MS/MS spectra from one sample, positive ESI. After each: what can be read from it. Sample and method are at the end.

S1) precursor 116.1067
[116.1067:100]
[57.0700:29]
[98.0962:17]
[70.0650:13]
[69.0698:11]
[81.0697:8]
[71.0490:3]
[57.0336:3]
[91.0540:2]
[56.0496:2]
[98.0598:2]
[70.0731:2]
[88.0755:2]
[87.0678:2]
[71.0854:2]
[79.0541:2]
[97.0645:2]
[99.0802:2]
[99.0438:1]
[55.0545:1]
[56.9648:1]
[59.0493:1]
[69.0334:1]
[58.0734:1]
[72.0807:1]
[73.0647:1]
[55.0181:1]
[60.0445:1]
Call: Composition C6H14NO+; not identified further. tR 112 s.
Fragment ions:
  55.0545 C4H7+ (C2H7NO lost)
  56.0496 C3H6N+ (C3H8O lost)
  57.0336 C3H5O+ (C3H9N lost)
  57.0700 C4H9+ (C2H5NO lost)
  59.0493 C3H7O+ (C3H7N lost)
  69.0698 C5H9+ (CH5NO lost)
  70.0650 C4H8N+ (C2H6O lost)
  71.0490 C4H7O+ (C2H7N lost)
  71.0854 C5H11+ (CH3NO lost)
  81.0697 C6H9+ (H2O + NH3 lost)
  88.0755 C4H10NO+ (C2H4 lost)
  98.0962 C6H12N+ (H2O lost)
  99.0802 C6H11O+ (NH3 lost)
  116.1067 C6H14NO+ precursor

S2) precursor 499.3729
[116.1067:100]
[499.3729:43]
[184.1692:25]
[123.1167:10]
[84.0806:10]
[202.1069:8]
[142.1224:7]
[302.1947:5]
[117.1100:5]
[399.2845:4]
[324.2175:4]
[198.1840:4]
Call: C27H51N2O6+; most likely C27H50N2O6 as [M+H]+. No structure assigned. tR 113 s.
Fragment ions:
  84.0806 C5H10N+
  116.1067 C6H14NO+
  123.1167 C9H15+
  142.1224 C8H16NO+
  184.1692 C11H22NO+
  198.1840 C12H24NO+
  202.1069 C9H16NO4+
  302.1947 C15H28NO5+
  399.2845 C21H39N2O5+
  499.3729 C27H51N2O6+ precursor

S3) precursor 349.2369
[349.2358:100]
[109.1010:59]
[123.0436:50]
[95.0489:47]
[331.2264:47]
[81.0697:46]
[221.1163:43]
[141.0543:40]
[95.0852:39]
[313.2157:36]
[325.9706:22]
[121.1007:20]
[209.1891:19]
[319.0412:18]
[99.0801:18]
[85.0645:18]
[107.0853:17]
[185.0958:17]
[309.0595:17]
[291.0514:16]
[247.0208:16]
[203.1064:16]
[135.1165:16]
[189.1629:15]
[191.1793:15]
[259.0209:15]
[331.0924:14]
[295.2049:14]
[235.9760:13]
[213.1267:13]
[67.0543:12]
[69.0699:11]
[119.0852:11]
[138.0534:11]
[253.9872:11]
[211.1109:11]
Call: Composition C21H33O4+; not identified further. tR 114 s.
Fragment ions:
  67.0543 C5H7+
  69.0699 C5H9+
  81.0697 C6H9+
  85.0645 C5H9O+
  95.0489 C6H7O+
  95.0852 C7H11+
  99.0801 C6H11O+
  107.0853 C8H11+
  109.1010 C8H13+
  119.0852 C9H11+
  121.1007 C9H13+
  123.0436 C7H7O2+
  135.1165 C10H15+
  141.0543 C7H9O3+
  185.0958 C13H13O+
  189.1629 C14H21+
  191.1793 C14H23+
  203.1064 C13H15O2+
  209.1891 C14H25O+
  221.1163 C13H17O3+
  295.2049 C21H27O+ (3 H2O lost)
  313.2157 C21H29O2+ (2 H2O lost)
  331.2264 C21H31O3+ (H2O lost)
  349.2358 C21H33O4+ precursor

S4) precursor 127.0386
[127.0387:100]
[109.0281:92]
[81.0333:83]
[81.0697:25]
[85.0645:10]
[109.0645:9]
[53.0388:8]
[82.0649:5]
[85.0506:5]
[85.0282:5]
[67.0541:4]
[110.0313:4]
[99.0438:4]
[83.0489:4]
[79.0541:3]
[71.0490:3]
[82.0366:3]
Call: Composition C6H7O3+; not identified further. tR 116 s.
Fragment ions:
  53.0388 C4H5+ (C2H2O3 lost)
  81.0333 C5H5O+ (CH2O2 lost)
  83.0489 C5H7O+ (CO2 lost)
  85.0282 C4H5O2+ (C2H2O lost)
  99.0438 C5H7O2+ (CO lost)
  109.0281 C6H5O2+ (H2O lost)
  127.0387 C6H7O3+ precursor

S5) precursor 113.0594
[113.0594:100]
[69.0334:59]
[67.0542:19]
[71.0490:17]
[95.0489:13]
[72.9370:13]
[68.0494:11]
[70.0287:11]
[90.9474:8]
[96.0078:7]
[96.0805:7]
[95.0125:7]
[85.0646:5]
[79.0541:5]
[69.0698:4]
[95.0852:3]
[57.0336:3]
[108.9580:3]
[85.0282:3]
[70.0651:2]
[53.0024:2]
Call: Composition C6H9O2+; not identified further. tR 116 s.
Fragment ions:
  57.0336 C3H5O+ (C3H4O lost)
  67.0542 C5H7+ (CH2O2 lost)
  69.0334 C4H5O+ (C2H4O lost)
  69.0698 C5H9+ (CO2 lost)
  71.0490 C4H7O+ (C2H2O lost)
  85.0282 C4H5O2+ (C2H4 lost)
  85.0646 C5H9O+ (CO lost)
  95.0489 C6H7O+ (H2O lost)
  113.0594 C6H9O2+ precursor
Candidates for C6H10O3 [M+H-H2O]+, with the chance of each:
  (Hydroxyethyl)methacrylate, C=C(C)C(=O)OCCO: 14%
  not listed: 86%

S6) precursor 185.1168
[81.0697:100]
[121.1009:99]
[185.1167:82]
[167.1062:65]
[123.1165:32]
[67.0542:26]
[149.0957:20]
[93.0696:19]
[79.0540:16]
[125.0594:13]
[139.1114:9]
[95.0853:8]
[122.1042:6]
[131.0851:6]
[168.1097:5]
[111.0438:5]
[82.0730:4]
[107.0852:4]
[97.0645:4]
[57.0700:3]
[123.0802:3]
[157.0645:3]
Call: C10H17O3+; most likely C10H16O3 as [M+H]+. No structure assigned. tR 116 s.
Fragment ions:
  67.0542 C5H7+
  79.0540 C6H7+
  81.0697 C6H9+
  93.0696 C7H9+ (C3H8O3 lost)
  95.0853 C7H11+ (C3H6O3 lost)
  107.0852 C8H11+ (C2H6O3 lost)
  111.0438 C6H7O2+ (C4H10O lost)
  121.1009 C9H13+ (CH2O2 + H2O lost)
  123.1165 C9H15+ (CH2O3 lost)
  125.0594 C7H9O2+ (C3H8O lost)
  131.0851 C10H11+ (3 H2O lost)
  139.1114 C9H15O+ (CH2O2 lost)
  149.0957 C10H13O+ (2 H2O lost)
  167.1062 C10H15O2+ (H2O lost)
  185.1167 C10H17O3+ precursor

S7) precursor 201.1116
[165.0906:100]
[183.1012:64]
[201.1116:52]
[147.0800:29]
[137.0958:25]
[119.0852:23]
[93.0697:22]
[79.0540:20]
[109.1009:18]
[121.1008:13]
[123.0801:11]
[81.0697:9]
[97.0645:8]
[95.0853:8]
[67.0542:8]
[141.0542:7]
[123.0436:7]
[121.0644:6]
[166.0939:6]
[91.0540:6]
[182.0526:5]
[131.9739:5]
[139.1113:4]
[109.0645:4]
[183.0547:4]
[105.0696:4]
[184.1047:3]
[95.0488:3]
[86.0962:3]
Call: C10H17O4+; most likely C10H16O4 as [M+H]+. No structure assigned. tR 116 s.
Fragment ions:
  67.0542 C5H7+
  79.0540 C6H7+
  81.0697 C6H9+
  91.0540 C7H7+
  93.0697 C7H9+
  95.0853 C7H11+
  97.0645 C6H9O+
  109.0645 C7H9O+ (C3H8O3 lost)
  109.1009 C8H13+ (C2H4O4 lost)
  119.0852 C9H11+ (CH6O4 lost)
  121.0644 C8H9O+ (C2H8O3 lost)
  121.1008 C9H13+ (CH4O4 lost)
  123.0436 C7H7O2+ (C3H10O2 lost)
  123.0801 C8H11O+ (C2H6O3 lost)
  137.0958 C9H13O+ (CH2O2 + H2O lost)
  139.1113 C9H15O+ (CH2O3 lost)
  141.0542 C7H9O3+ (C3H8O lost)
  147.0800 C10H11O+ (3 H2O lost)
  165.0906 C10H13O2+ (2 H2O lost)
  183.1012 C10H15O3+ (H2O lost)
  201.1116 C10H17O4+ precursor

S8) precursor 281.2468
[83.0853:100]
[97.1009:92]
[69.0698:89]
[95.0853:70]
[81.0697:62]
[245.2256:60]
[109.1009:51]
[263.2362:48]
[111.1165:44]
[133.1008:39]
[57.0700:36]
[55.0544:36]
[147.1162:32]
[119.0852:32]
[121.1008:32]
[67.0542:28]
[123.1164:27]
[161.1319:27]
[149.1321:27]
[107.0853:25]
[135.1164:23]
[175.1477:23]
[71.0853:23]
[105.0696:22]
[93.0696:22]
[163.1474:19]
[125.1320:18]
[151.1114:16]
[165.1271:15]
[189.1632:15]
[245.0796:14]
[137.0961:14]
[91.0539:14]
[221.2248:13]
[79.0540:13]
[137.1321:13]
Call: Composition C18H33O2+; not identified further. tR 116 s.
Fragment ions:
  55.0544 C4H7+
  57.0700 C4H9+
  67.0542 C5H7+
  69.0698 C5H9+
  71.0853 C5H11+
  79.0540 C6H7+
  81.0697 C6H9+
  83.0853 C6H11+
  91.0539 C7H7+
  93.0696 C7H9+
  95.0853 C7H11+
  97.1009 C7H13+
  105.0696 C8H9+
  107.0853 C8H11+
  109.1009 C8H13+
  111.1165 C8H15+
  119.0852 C9H11+
  121.1008 C9H13+
  123.1164 C9H15+
  125.1320 C9H17+
  133.1008 C10H13+
  135.1164 C10H15+
  137.0961 C9H13O+
  137.1321 C10H17+
  147.1162 C11H15+
  149.1321 C11H17+
  151.1114 C10H15O+
  163.1474 C12H19+
  165.1271 C11H17O+
  245.2256 C18H29+ (2 H2O lost)
  263.2362 C18H31O+ (H2O lost)

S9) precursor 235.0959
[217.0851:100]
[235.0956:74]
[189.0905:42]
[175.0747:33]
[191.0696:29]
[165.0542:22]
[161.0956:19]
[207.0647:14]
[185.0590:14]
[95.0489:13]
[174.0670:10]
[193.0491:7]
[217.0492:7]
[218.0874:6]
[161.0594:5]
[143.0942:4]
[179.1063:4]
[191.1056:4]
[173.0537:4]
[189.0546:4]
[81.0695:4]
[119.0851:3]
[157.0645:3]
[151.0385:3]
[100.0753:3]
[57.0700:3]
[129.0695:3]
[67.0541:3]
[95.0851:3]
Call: C13H15O4+; most likely C13H14O4 as [M+H]+. No structure assigned. tR 117 s.
Fragment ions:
  95.0489 C6H7O+
  161.0594 C10H9O2+ (C3H6O2 lost)
  161.0956 C11H13O+ (C2H2O3 lost)
  165.0542 C9H9O3+ (C4H6O lost)
  175.0747 C11H11O2+ (C2H4O2 lost)
  185.0590 C12H9O2+ (CH6O2 lost)
  189.0905 C12H13O2+ (CH2O2 lost)
  191.0696 C11H11O3+ (C2H4O lost)
  193.0491 C10H9O4+ (C3H6 lost)
  207.0647 C11H11O4+ (C2H4 lost)
  217.0851 C13H13O3+ (H2O lost)
  235.0956 C13H15O4+ precursor

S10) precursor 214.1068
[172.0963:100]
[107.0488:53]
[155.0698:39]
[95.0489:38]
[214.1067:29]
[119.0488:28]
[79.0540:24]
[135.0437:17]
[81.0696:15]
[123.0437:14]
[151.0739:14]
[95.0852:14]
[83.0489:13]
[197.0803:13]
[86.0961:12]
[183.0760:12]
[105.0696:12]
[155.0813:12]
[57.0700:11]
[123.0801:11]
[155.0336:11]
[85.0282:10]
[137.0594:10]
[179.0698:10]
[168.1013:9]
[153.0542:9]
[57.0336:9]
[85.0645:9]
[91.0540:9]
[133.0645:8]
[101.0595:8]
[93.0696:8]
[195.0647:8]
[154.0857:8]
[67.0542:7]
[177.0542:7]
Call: Composition C10H16NO4+; not identified further. tR 120 s.
Fragment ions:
  57.0336 C3H5O+
  57.0700 C4H9+
  67.0542 C5H7+
  79.0540 C6H7+
  81.0696 C6H9+
  83.0489 C5H7O+
  85.0282 C4H5O2+
  85.0645 C5H9O+
  91.0540 C7H7+
  93.0696 C7H9+
  95.0489 C6H7O+
  95.0852 C7H11+
  101.0595 C5H9O2+
  105.0696 C8H9+
  107.0488 C7H7O+
  119.0488 C8H7O+ (C2H9NO3 lost)
  123.0437 C7H7O2+ (C3H9NO2 lost)
  123.0801 C8H11O+ (C2H5NO3 lost)
  133.0645 C9H9O+ (CH7NO3 lost)
  135.0437 C8H7O2+ (C2H9NO2 lost)
  137.0594 C8H9O2+ (C2H7NO2 lost)
  153.0542 C8H9O3+ (C2H7NO lost)
  154.0857 C8H12NO2+ (C2H4O2 lost)
  155.0336 C7H7O4+ (C3H9N lost)
  155.0698 C8H11O3+ (C2H5NO lost)
  168.1013 C9H14NO2+ (CH2O2 lost)
  172.0963 C8H14NO3+ (C2H2O lost)
  179.0698 C10H11O3+ (H2O + NH3 lost)
  197.0803 C10H13O4+ (NH3 lost)
  214.1067 C10H16NO4+ precursor

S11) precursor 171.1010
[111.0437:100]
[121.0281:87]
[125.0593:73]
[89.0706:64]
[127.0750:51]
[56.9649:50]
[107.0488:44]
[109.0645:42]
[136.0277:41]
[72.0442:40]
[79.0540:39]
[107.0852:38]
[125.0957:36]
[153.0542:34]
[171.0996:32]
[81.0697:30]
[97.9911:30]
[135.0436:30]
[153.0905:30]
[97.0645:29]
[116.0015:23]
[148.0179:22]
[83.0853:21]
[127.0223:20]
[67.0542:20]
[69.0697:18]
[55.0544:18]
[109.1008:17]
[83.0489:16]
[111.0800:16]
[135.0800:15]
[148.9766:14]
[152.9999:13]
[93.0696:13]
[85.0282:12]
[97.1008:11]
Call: C9H15O3+; most likely C9H14O3 as [M+H]+. No structure assigned. tR 123 s.
Fragment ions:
  55.0544 C4H7+
  67.0542 C5H7+
  69.0697 C5H9+
  79.0540 C6H7+ (C3H8O3 lost)
  81.0697 C6H9+ (C3H6O3 lost)
  83.0489 C5H7O+ (C4H8O2 lost)
  83.0853 C6H11+ (C3H4O3 lost)
  85.0282 C4H5O2+ (C5H10O lost)
  93.0696 C7H9+ (C2H6O3 lost)
  97.0645 C6H9O+ (C3H6O2 lost)
  97.1008 C7H13+ (C2H2O3 lost)
  107.0488 C7H7O+ (C2H8O2 lost)
  107.0852 C8H11+ (CH2O2 + H2O lost)
  109.0645 C7H9O+ (C2H6O2 lost)
  109.1008 C8H13+ (CH2O3 lost)
  111.0437 C6H7O2+ (C3H8O lost)
  111.0800 C7H11O+ (C2H4O2 lost)
  125.0593 C7H9O2+ (C2H6O lost)
  125.0957 C8H13O+ (CH2O2 lost)
  127.0750 C7H11O2+ (C2H4O lost)
  135.0800 C9H11O+ (2 H2O lost)
  153.0905 C9H13O2+ (H2O lost)
  171.0996 C9H15O3+ precursor

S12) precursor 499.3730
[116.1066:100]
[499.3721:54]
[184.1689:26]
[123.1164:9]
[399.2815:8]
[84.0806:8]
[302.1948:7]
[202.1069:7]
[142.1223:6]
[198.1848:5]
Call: C27H51N2O6+; most likely C27H50N2O6 as [M+H]+. No structure assigned. tR 123 s.
Fragment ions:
  84.0806 C5H10N+
  116.1066 C6H14NO+
  123.1164 C9H15+
  142.1223 C8H16NO+
  184.1689 C11H22NO+
  198.1848 C12H24NO+
  202.1069 C9H16NO4+
  302.1948 C15H28NO5+
  499.3721 C27H51N2O6+ precursor

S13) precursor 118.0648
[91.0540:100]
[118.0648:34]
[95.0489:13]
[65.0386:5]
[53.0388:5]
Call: Composition C8H8N+; not identified further. tR 127 s.
Fragment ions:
  53.0388 C4H5+ (C4H3N lost)
  65.0386 C5H5+ (C3H3N lost)
  91.0540 C7H7+ (HCN lost)
  118.0648 C8H8N+ precursor

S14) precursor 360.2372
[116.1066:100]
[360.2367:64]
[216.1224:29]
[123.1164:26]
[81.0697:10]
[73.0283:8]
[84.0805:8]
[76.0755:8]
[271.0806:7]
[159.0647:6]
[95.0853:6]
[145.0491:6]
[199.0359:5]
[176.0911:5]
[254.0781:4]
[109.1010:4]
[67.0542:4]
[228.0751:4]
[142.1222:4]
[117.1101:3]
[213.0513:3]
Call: C18H34NO6+; most likely C18H33NO6 as [M+H]+. No structure assigned. tR 128 s.
Fragment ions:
  67.0542 C5H7+
  73.0283 C3H5O2+
  76.0755 C3H10NO+
  81.0697 C6H9+
  84.0805 C5H10N+
  95.0853 C7H11+
  109.1010 C8H13+
  116.1066 C6H14NO+
  123.1164 C9H15+
  145.0491 C6H9O4+
  159.0647 C7H11O4+
  176.0911 C7H14NO4+
  216.1224 C10H18NO4+
  360.2367 C18H34NO6+ precursor

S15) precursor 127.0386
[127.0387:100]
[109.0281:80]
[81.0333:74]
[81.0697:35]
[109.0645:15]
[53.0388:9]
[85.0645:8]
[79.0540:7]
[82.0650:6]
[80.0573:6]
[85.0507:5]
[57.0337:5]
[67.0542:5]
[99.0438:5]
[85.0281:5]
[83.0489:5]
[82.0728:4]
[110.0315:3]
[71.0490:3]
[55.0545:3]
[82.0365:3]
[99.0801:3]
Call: Composition C6H7O3+; not identified further. tR 130 s.
Fragment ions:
  53.0388 C4H5+ (C2H2O3 lost)
  57.0337 C3H5O+ (C3H2O2 lost)
  71.0490 C4H7O+ (C2O2 lost)
  81.0333 C5H5O+ (CH2O2 lost)
  83.0489 C5H7O+ (CO2 lost)
  85.0281 C4H5O2+ (C2H2O lost)
  99.0438 C5H7O2+ (CO lost)
  109.0281 C6H5O2+ (H2O lost)
  127.0387 C6H7O3+ precursor

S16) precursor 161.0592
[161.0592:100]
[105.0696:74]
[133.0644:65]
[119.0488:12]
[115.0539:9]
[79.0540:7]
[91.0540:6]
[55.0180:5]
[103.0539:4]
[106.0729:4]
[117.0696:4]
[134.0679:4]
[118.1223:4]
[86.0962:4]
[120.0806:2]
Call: Composition C10H9O2+; not identified further. tR 131 s.
Fragment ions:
  55.0180 C3H3O+
  79.0540 C6H7+ (C4H2O2 lost)
  91.0540 C7H7+ (C3H2O2 lost)
  103.0539 C8H7+ (C2H2O2 lost)
  105.0696 C8H9+ (C2O2 lost)
  115.0539 C9H7+ (CH2O2 lost)
  117.0696 C9H9+ (CO2 lost)
  119.0488 C8H7O+ (C2H2O lost)
  133.0644 C9H9O+ (CO lost)
  161.0592 C10H9O2+ precursor
Candidates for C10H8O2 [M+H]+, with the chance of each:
  Viburtinal, Cc1cocc2c(C=O)ccc1-2: 9%
  3-methyl-1-benzofuran-7-carbaldehyde, Cc1coc2c(C=O)cccc12: 4%
  not listed: 87%

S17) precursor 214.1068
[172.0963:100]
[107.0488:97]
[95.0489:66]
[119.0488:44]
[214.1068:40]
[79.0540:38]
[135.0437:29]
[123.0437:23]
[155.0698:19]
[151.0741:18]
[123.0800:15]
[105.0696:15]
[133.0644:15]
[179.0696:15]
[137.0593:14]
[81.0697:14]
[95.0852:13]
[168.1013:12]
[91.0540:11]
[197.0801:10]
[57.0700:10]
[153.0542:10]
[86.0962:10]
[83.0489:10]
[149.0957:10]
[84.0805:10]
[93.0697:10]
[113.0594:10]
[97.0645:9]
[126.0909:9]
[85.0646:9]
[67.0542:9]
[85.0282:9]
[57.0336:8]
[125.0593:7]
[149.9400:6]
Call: Composition C10H16NO4+; not identified further. tR 131 s.
Fragment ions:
  57.0336 C3H5O+
  57.0700 C4H9+
  67.0542 C5H7+
  79.0540 C6H7+
  81.0697 C6H9+
  83.0489 C5H7O+
  85.0282 C4H5O2+
  85.0646 C5H9O+
  91.0540 C7H7+
  93.0697 C7H9+
  95.0489 C6H7O+
  95.0852 C7H11+
  97.0645 C6H9O+
  105.0696 C8H9+
  107.0488 C7H7O+
  113.0594 C6H9O2+
  119.0488 C8H7O+ (C2H9NO3 lost)
  123.0437 C7H7O2+ (C3H9NO2 lost)
  123.0800 C8H11O+ (C2H5NO3 lost)
  125.0593 C7H9O2+ (C3H7NO2 lost)
  133.0644 C9H9O+ (CH7NO3 lost)
  135.0437 C8H7O2+ (C2H9NO2 lost)
  137.0593 C8H9O2+ (C2H7NO2 lost)
  151.0741 C9H11O2+ (CH5NO2 lost)
  153.0542 C8H9O3+ (C2H7NO lost)
  155.0698 C8H11O3+ (C2H5NO lost)
  168.1013 C9H14NO2+ (CH2O2 lost)
  172.0963 C8H14NO3+ (C2H2O lost)
  179.0696 C10H11O3+ (H2O + NH3 lost)
  197.0801 C10H13O4+ (NH3 lost)
  214.1068 C10H16NO4+ precursor

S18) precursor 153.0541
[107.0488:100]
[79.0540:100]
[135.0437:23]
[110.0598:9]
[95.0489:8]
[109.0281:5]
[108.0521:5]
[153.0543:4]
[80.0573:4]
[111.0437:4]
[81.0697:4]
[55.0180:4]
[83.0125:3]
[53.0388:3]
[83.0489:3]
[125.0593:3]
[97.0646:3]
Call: Composition C8H9O3+; not identified further. tR 131 s.
Fragment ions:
  79.0540 C6H7+ (C2H2O3 lost)
  95.0489 C6H7O+ (C2H2O2 lost)
  107.0488 C7H7O+ (CH2O2 lost)
  109.0281 C6H5O2+ (C2H4O lost)
  135.0437 C8H7O2+ (H2O lost)
  153.0543 C8H9O3+ precursor

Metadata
Mass spectrometer: Q Exactive
Sample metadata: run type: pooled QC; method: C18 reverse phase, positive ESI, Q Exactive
Dataset: Chemical and Genetic Fungal Diversity
Tags: LCMS, ALTERNARIA
